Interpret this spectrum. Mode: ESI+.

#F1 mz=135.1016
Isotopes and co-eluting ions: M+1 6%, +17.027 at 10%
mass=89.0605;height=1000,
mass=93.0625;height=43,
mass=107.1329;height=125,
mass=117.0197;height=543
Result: Composition C6H15O3+; not identified further. Elutes at 17.9 min. CE 35.
Chance of each structure for C6H14O3 [M+H]+: 2-(2-Ethoxyethoxy)ethanol, CCOCCOCCO: 27% | not listed: 73%

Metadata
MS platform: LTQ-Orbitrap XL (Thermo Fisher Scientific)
Sample metadata: a blank or control run
Study: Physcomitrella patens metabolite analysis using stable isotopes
